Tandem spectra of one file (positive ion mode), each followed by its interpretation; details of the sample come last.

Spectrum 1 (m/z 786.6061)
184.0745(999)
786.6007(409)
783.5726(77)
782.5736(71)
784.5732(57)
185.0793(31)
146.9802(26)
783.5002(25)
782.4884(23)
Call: Ion formula C44H85NO8P+; adduct and structure open. Class: Glycerophospholipids. tR 4.6 min.

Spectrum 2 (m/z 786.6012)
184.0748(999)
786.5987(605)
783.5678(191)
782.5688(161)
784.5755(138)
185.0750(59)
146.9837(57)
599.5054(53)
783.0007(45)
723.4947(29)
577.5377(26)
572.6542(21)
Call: Ion formula C44H85NO8P+; adduct and structure open. Class: Glycerophospholipids. tR 4.7 min.
Peak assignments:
786.5987 = C44H85NO8P+ precursor
146.9837 = C4H4O4P+

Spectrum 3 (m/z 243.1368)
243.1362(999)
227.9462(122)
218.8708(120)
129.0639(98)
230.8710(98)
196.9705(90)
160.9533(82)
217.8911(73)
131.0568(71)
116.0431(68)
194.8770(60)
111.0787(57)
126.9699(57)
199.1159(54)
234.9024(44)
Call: Unknown. tR 4.4 min.

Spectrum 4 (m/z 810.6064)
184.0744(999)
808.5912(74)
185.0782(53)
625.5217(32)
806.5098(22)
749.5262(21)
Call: C46H85NO8P+; most likely C46H84NO8P as [M+H]+. No structure assigned. Class: Glycerophospholipids. tR 4.6 min.

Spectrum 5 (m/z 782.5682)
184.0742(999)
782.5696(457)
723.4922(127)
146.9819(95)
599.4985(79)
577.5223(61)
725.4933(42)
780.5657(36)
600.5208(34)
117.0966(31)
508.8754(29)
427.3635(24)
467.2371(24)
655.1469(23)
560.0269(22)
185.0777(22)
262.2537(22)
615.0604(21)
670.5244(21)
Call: Ion formula C42H82NNaO8P+; adduct and structure open. Class: Glycerophospholipids. tR 4.7 min.
Peak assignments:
782.5696 = C42H82NNaO8P+ precursor
723.4922 = C39H73NaO8P+
146.9819 = C2H5NaO4P+

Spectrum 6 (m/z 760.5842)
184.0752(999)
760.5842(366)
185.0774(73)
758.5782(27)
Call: Lipid: PC 34:1 (C42H82NO8P, [M+H]+). tR 4.4 min.

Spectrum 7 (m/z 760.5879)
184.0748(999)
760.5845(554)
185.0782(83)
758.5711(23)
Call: Lipid: PC 34:1 (C42H82NO8P, [M+H]+). tR 4.4 min.

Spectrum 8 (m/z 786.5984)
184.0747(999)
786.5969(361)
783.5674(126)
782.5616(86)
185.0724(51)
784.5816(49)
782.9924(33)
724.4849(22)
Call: Fragments are those of a phosphatidylcholine. Mass fits PC 36:2, C44H84NO8P, as [M+H]+. tR 4.6 min.

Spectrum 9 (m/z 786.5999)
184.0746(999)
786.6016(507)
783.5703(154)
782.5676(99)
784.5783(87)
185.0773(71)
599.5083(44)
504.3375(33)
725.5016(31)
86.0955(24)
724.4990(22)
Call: Lipid: PC 36:2 (C44H84NO8P, [M+H]+). tR 4.8 min.

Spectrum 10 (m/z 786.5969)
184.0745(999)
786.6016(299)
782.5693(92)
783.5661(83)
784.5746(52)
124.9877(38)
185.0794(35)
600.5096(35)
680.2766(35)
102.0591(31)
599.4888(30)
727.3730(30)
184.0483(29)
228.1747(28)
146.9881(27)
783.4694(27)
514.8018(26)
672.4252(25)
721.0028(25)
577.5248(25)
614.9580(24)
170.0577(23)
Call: Lipid: PC 36:2 (C44H84NO8P, [M+H]+). tR 4.5 min.

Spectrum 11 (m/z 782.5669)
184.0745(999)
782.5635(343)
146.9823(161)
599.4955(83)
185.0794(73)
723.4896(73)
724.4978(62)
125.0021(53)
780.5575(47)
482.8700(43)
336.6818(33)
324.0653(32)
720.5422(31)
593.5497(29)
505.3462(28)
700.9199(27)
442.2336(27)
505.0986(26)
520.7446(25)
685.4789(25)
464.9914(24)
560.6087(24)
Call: Ion formula C42H82NNaO8P+; adduct and structure open. Class: Glycerophospholipids. tR 4.6 min.
Peak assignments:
782.5635 = C42H82NNaO8P+ precursor
723.4896 = C39H73NaO8P+
146.9823 = C2H5NaO4P+

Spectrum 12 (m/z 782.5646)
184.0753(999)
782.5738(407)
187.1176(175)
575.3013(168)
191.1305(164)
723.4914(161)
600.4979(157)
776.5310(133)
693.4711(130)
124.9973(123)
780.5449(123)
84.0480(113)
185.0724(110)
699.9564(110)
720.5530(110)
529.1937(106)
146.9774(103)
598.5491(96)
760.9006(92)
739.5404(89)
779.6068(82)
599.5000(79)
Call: Ion formula C42H82NNaO8P+; adduct and structure open. Class: Glycerophospholipids. This ion alone may not settle the call. tR 4.3 min.
Peak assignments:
782.5738 = C42H82NNaO8P+ precursor
723.4914 = C39H73NaO8P+
600.4979 = C36H67NNaO4+

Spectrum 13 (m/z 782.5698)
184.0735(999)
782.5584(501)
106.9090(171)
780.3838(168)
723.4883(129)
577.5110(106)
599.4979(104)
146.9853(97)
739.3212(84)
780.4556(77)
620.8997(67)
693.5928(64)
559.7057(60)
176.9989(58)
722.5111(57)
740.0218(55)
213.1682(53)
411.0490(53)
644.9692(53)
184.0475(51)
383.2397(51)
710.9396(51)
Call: Ion formula C42H82NNaO8P+; adduct and structure open. Class: Glycerophospholipids. This ion alone may not settle the call. tR 4.4 min.
Peak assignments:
782.5584 = C42H82NNaO8P+ precursor
723.4883 = C39H73NaO8P+
722.5111 = C39H74NNaO7P+
146.9853 = C4H4O4P+

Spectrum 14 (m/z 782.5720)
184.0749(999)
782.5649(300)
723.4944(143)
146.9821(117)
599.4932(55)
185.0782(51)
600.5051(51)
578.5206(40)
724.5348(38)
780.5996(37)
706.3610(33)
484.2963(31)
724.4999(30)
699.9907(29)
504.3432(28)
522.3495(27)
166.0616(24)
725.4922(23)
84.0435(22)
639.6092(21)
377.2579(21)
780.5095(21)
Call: Ion formula C42H82NNaO8P+; adduct and structure open. tR 4.7 min.
Peak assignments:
782.5649 = C42H82NNaO8P+ precursor
723.4944 = C39H73NaO8P+
146.9821 = C2H5NaO4P+

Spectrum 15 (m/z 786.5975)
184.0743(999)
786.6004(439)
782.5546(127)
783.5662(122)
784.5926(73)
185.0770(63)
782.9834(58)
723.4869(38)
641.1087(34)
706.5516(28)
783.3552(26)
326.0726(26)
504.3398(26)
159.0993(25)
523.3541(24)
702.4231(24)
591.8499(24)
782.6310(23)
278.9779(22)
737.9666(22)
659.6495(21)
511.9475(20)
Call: phosphatidylcholine; PC 36:2; C44H84NO8P; [M+H]+. Sum composition; the individual chains are not resolved. tR 4.5 min.

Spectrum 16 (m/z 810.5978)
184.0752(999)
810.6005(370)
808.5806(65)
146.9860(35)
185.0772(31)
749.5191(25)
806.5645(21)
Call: C46H85NO8P+; most likely C46H84NO8P as [M+H]+. No structure assigned. tR 4.7 min.

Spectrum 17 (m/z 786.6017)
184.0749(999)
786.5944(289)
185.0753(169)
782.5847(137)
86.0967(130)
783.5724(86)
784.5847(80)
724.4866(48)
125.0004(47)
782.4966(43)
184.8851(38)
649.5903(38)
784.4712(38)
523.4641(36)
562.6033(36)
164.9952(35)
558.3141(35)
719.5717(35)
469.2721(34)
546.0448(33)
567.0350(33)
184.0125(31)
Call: Fragments are those of a phosphatidylcholine. Mass fits PC 36:2, C44H84NO8P, as [M+H]+. tR 4.4 min.
Peak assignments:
786.5944 = C44H85NO8P+ precursor
125.0004 = C2H6O4P+
86.0967 = C5H12N+

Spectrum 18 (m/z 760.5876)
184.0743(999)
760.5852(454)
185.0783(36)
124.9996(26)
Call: phosphatidylcholine; PC 34:1; C42H82NO8P; [M+H]+. tR 4.4 min.

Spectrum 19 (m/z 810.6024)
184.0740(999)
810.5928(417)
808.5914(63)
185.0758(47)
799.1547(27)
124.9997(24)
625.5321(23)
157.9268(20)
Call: Lipid: PC 38:4 (C46H84NO8P, [M+H]+). Sum composition; the individual chains are not resolved. tR 4.5 min.

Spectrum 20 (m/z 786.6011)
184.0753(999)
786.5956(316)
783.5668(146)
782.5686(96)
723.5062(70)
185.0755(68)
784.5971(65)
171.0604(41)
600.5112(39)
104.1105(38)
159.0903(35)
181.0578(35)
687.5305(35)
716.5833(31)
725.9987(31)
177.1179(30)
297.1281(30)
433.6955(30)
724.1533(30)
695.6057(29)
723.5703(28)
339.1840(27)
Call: phosphatidylcholine; PC 36:2; C44H84NO8P; [M+H]+. Sum composition; the individual chains are not resolved. tR 4.4 min.

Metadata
Sample origin: Homo sapiens
MS platform: maXis
Preparation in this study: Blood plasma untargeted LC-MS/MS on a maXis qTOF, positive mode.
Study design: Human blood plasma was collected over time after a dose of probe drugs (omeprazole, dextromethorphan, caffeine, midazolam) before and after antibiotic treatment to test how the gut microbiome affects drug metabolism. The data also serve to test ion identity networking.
Method: LC-MS/MS positive mode maXis
Treatment: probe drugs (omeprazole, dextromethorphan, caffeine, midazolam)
Time: 000 min after dosing
Clinical group: before antibiotics
Material: blood plasma
Dataset: INN - Drug Metabolism Blood
